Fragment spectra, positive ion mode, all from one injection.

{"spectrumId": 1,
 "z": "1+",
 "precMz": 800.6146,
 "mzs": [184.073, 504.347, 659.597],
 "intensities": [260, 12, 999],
 "assignment": ["C5H15NO4P+", "", "C43H79O4+ loss of C2H8NO4P"]}
Result: Ion formula C45H87NO8P+; adduct and structure open. Eluted at 7.9 min.

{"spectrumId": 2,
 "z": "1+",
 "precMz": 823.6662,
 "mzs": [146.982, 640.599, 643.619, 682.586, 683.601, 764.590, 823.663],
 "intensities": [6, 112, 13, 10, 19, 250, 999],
 "assignment": ["", "", "", "", "", "C43H84NNaO6P+ loss of C3H9N", "C46H93N2NaO6P+ (precursor)"]}
Result: Likely formula C46H93N2O6P ([M+Na]+, ion C46H93N2NaO6P+). Eluted at 8.0 min.

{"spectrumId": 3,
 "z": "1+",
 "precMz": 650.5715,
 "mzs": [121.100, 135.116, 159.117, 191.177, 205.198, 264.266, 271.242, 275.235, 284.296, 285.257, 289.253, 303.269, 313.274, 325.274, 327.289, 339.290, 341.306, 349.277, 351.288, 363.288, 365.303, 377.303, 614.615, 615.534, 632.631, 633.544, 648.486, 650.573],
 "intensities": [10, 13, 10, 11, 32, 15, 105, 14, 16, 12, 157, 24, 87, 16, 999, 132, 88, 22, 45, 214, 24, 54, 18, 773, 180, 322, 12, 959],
 "assignment": ["", "", "", "", "", "", "C20H31+", "", "", "", "C20H33O+", "", "C19H37O3+", "", "C20H39O3+", "C21H39O3+", "C21H41O3+", "", "C22H39O3+", "C23H39O3+", "", "C24H41O3+", "", "C40H71O4+ loss of H2O + NH3", "", "C40H73O5+ loss of NH3", "", "C40H76NO5+ (precursor)"]}
Result: Level 3: DG 17:0_20:3 | C40H72O5 | [M+NH4]+. Chain lengths come from the fragments; sn-positions and double-bond positions are open. Eluted at 8.1 min.

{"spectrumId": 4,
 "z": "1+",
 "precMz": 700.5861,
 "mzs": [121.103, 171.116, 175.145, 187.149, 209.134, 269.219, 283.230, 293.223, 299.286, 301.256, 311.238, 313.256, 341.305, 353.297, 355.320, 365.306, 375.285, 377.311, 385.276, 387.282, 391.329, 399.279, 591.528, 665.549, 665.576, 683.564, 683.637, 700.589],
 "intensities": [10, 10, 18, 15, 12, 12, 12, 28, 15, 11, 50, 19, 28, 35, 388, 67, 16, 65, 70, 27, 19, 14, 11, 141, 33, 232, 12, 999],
 "assignment": ["", "", "", "", "", "", "", "", "", "", "C22H31O+", "", "C21H41O3+", "", "C22H43O3+", "C23H41O3+", "", "", "", "", "", "", "", "C44H73O4+ loss of H2O + NH3", "", "C44H75O5+ loss of NH3", "", "C44H78NO5+ (precursor)"]}
Result: Level 3: DG 19:0_22:6 | C44H74O5 | [M+NH4]+. Double-bond positions are not determined. Eluted at 8.1 min.

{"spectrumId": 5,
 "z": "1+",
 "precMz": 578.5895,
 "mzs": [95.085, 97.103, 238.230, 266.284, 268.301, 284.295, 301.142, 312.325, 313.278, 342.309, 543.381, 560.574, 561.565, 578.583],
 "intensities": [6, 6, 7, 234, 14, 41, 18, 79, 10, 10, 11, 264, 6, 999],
 "assignment": ["", "", "", "C18H36N+", "C18H38N+", "C18H38NO+", "", "C20H42NO+", "", "", "", "C38H74NO+ loss of H2O", "", "C38H76NO2+ (precursor)"]}
Result: Ion formula C38H76NO2+; adduct and structure open. Eluted at 8.1 min.
Chance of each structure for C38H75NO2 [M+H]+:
N-[(E,2S,3R)-3-hydroxyoctadec-4-en-2-yl]icosanamide, CCCCCCCCCCCCCC=CC(O)C(C)NC(=O)CCCCCCCCCCCCCCCCCCC, p=30%
N-[(E,2R)-1-hydroxyoctadec-4-en-2-yl]icosanamide, CCCCCCCCCCCCCC=CCC(CO)NC(=O)CCCCCCCCCCCCCCCCCCC, p=5%
something else, p=65%

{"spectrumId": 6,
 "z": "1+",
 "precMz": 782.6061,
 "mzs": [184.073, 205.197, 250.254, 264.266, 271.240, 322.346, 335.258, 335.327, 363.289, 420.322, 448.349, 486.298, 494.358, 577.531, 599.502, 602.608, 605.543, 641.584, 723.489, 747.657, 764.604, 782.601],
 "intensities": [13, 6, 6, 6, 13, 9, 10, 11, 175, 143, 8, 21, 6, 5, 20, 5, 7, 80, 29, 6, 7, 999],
 "assignment": ["C5H15NO4P+", "", "", "", "C20H31+", "C22H44N+", "C21H35O3+", "", "C23H39O3+", "C22H47NO4P+", "", "C25H45NO6P+", "", "", "C39H67O4+ loss of C6H18NO3P", "", "", "C43H77O3+ loss of C2H8NO4P", "", "", "", "C45H85NO7P+ (precursor)"]}
Result: Ion formula C45H85NO7P+; adduct and structure open. Likely class: Glycerophospholipids. Eluted at 8.2 min.

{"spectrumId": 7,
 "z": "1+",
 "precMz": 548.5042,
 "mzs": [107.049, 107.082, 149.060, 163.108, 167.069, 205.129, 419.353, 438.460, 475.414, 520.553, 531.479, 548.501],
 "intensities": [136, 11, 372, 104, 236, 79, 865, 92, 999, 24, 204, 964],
 "assignment": ["C7H7O+", "", "C9H9O2+", "", "C9H11O3+", "", "C27H47O3+ loss of C8H19N", "", "C31H55O3+ loss of C4H11N", "", "C35H63O3+ loss of NH3", "C35H66NO3+ (precursor)"]}
Result: Ion formula C35H66NO3+; adduct and structure open. Likely class: Fatty Acyls. Eluted at 8.2 min.

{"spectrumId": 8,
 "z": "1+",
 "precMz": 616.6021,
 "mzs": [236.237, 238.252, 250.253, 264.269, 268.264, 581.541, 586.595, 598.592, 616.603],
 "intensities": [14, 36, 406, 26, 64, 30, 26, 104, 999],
 "assignment": ["", "C16H32N+", "C17H32N+", "C18H34N+", "C17H34NO+", "", "C40H76NO+ loss of CH2O", "C41H76NO+ loss of H2O", "C41H78NO2+ (precursor)"]}
Result: Ion formula C41H78NO2+; adduct and structure open. Eluted at 8.3 min.

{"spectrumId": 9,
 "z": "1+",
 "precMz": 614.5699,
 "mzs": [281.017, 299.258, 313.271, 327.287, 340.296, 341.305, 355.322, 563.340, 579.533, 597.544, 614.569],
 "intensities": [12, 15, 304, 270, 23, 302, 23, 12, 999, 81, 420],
 "assignment": ["", "", "C19H37O3+", "C20H39O3+", "", "C21H41O3+", "", "", "C37H71O4+ loss of H2O + NH3", "C37H73O5+ loss of NH3", "C37H76NO5+ (precursor)"]}
Result: Lipid: DG 34:0 (C37H72O5, [M+NH4]+). Only the total of carbons and double bonds is known. Eluted at 8.3 min.

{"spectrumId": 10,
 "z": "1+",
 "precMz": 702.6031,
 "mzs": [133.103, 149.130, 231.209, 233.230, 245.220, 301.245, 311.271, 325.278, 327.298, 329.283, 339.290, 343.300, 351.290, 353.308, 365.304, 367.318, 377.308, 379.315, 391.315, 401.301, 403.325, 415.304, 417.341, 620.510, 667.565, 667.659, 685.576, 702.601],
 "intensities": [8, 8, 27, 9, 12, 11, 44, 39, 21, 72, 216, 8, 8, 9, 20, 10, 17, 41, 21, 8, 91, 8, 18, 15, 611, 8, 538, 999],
 "assignment": ["", "", "C17H27+", "", "", "", "C23H35+", "", "", "C23H37O+", "C21H39O3+", "", "", "", "", "", "", "", "", "", "", "", "", "", "C44H75O4+ loss of H2O + NH3", "", "C44H77O5+ loss of NH3", "C44H80NO5+ (precursor)"]}
Result: Ion formula probably C44H80NO5+. Eluted at 8.3 min.

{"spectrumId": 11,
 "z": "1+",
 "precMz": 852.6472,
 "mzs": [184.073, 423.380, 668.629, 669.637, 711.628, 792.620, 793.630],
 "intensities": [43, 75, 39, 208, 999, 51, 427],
 "assignment": ["", "C27H51O3+", "", "C42H85O5+ loss of C7H6NO3P", "C47H83O4+ loss of C2H8NO4P", "", "C47H88NO6P+•"]}
Result: Lipid: PE 44:4 (C49H90NO8P, [M+H]+). Only the total of carbons and double bonds is known. Eluted at 8.3 min.

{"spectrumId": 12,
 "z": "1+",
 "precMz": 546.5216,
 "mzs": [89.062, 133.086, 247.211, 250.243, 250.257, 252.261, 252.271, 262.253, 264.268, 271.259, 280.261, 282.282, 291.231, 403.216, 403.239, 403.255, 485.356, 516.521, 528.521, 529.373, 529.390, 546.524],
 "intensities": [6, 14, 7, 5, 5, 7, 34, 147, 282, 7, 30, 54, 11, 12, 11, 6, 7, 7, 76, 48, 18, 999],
 "assignment": ["", "", "", "", "", "", "", "C18H32N+", "C18H34N+", "", "C18H34NO+", "", "", "", "", "", "", "", "", "", "", "C36H68NO2+ (precursor)"]}
Result: ceramide; Cer 36:2;O2; C36H69NO3; [M+H-H2O]+. Only the total of carbons and double bonds is known. Eluted at 8.4 min.

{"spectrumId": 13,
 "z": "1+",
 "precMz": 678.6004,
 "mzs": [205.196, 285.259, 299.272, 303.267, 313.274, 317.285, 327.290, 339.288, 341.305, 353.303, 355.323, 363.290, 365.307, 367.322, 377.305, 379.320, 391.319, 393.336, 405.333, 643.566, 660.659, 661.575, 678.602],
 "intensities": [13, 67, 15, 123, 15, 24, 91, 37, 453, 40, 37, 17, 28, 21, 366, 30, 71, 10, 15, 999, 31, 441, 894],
 "assignment": ["", "C21H33+", "", "C21H35O+", "", "", "C20H39O3+", "", "C21H41O3+", "C22H41O3+", "", "", "", "", "C24H41O3+", "", "C25H43O3+", "", "", "C42H75O4+ loss of H2O + NH3", "", "C42H77O5+ loss of NH3", "C42H80NO5+ (precursor)"]}
Result: DG 18:0_21:3, C42H76O5, [M+NH4]+; diacylglycerol by its class-specific fragments. Chain lengths come from the fragments; sn-positions and double-bond positions are open. Eluted at 8.4 min.

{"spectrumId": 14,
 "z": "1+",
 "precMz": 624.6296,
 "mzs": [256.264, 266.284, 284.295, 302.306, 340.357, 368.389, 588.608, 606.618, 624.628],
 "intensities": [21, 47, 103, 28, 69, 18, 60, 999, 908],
 "assignment": ["C16H34NO+", "C18H36N+", "C18H38NO+", "C18H40NO2+", "C22H46NO+", "C24H50NO+", "C40H78NO+ loss of 2 H2O", "C40H80NO2+ loss of H2O", "C40H82NO3+ (precursor)"]}
Result: Cer 40:0;O2, C40H81NO3, [M+H]+ (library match). Sum composition; the individual chains are not resolved. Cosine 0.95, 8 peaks. Eluted at 8.6 min.

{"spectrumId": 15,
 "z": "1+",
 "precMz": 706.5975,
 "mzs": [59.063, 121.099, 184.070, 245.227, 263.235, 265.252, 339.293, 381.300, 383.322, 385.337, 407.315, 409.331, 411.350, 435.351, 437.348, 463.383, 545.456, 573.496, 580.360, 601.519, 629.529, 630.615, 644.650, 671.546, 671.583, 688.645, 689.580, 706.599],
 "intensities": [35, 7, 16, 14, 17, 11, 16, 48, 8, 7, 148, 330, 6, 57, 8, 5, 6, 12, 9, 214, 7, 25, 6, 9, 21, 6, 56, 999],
 "assignment": ["", "", "", "C18H29+", "C18H31O+", "", "", "C23H41O4+", "", "", "C25H43O4+", "C25H45O4+", "", "", "", "", "", "", "", "C39H69O4+ loss of C4H11NO2", "", "", "", "", "", "", "", "C43H80NO6+ (precursor)"]}
Result: Ion formula probably C43H80NO6+. Eluted at 8.7 min.

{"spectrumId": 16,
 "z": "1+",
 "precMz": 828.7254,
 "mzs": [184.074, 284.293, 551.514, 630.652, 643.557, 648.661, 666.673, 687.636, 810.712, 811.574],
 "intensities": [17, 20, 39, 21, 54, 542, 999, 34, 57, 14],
 "assignment": ["", "", "", "", "", "C43H86NO2+ loss of C6H12O6", "C43H88NO3+ loss of C6H10O5", "", "C49H96NO7+ loss of H2O", ""]}
Result: Likely formula C49H97NO8 ([M+H]+, ion C49H98NO8+). Eluted at 8.8 min.

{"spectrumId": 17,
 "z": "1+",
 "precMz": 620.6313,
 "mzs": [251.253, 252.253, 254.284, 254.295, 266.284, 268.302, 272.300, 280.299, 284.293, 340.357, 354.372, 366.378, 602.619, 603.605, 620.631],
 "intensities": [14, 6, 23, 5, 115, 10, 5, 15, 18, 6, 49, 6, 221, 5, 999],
 "assignment": ["", "", "C17H36N+", "", "C18H36N+", "", "", "C19H38N+", "C18H38NO+", "", "C23H48NO+", "", "C41H80NO+ loss of H2O", "", "C41H82NO2+ (precursor)"]}
Result: Ion formula C41H82NO2+; adduct and structure open. Likely class: Sphingolipids. Eluted at 8.8 min.

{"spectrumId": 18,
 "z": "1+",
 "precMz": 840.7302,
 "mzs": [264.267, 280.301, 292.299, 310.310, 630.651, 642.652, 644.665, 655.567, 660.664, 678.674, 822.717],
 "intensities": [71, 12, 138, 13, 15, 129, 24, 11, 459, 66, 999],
 "assignment": ["C18H34N+", "", "C20H38N+", "", "", "C44H84NO+ loss of C6H14O7", "", "", "C44H86NO2+ loss of C6H12O6", "C44H88NO3+ loss of C6H10O5", "C50H96NO7+ loss of H2O"]}
Result: Likely formula C50H97NO8 ([M+H]+, ion C50H98NO8+). Likely class: Sphingolipids. Eluted at 8.8 min.

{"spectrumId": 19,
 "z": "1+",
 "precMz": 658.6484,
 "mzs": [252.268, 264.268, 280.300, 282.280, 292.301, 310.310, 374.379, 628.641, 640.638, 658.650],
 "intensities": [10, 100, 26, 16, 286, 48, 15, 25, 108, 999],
 "assignment": ["", "C18H34N+", "C19H38N+", "C18H36NO+", "C20H38N+", "C20H40NO+", "C26H48N+", "C43H82NO+ loss of CH2O", "C44H82NO+ loss of H2O", "C44H84NO2+ (precursor)"]}
Result: Ion formula C44H84NO2+; adduct and structure open. Likely class: Sphingolipids. Eluted at 8.9 min.

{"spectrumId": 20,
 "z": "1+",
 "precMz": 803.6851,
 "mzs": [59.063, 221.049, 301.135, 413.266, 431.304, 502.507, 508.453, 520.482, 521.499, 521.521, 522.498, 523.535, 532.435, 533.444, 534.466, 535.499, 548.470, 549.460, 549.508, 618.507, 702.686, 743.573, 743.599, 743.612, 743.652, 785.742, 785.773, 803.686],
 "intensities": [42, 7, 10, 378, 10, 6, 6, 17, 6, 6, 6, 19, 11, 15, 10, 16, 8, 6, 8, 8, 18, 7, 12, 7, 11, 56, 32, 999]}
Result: Ion formula C49H91N2O6+; adduct and structure open. This ion alone may not settle the call. Eluted at 9.4 min.

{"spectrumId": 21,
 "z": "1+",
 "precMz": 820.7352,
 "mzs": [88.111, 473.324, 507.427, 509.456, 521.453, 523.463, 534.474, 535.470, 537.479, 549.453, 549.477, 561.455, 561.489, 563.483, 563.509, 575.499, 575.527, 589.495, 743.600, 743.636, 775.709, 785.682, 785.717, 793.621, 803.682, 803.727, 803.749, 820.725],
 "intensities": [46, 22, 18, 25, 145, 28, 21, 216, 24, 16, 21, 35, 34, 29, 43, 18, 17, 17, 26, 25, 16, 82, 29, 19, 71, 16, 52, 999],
 "assignment": ["", "", "", "C32H61O4+", "C33H61O4+", "", "C30H64NO6+", "C34H63O4+", "", "C34H61O5+", "", "", "C36H65O4+", "", "", "C37H67O4+", "", "", "", "", "", "", "", "", "", "", "", ""]}
Result: Ion formula C51H98NO6+; adduct and structure open. Eluted at 9.4 min.

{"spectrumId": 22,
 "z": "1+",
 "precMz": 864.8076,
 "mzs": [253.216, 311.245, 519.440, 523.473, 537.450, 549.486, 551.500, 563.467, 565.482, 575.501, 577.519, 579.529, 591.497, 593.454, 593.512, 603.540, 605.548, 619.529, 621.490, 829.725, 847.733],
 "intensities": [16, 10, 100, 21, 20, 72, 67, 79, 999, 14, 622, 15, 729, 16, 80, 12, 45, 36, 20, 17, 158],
 "assignment": ["", "", "", "", "", "C35H65O4+", "C35H67O4+", "", "C35H65O5+", "", "C37H69O4+", "", "", "", "C37H69O5+", "", "C39H73O4+", "", "", "", ""]}
Result: Likely formula C54H102O6 ([M+NH4]+, ion C54H106NO6+). Eluted at 9.5 min.

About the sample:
Organism: Homo sapiens
Time: 24 h
Method: positive mode QTOF lipidomics
Medium: delipidated serum DMEM
Material: cultured hepatoma cells
Strain: HuH-7 Lok
Genotype: PPP1R3B overexpression
Treatment: oleic acid 200 uM
Project: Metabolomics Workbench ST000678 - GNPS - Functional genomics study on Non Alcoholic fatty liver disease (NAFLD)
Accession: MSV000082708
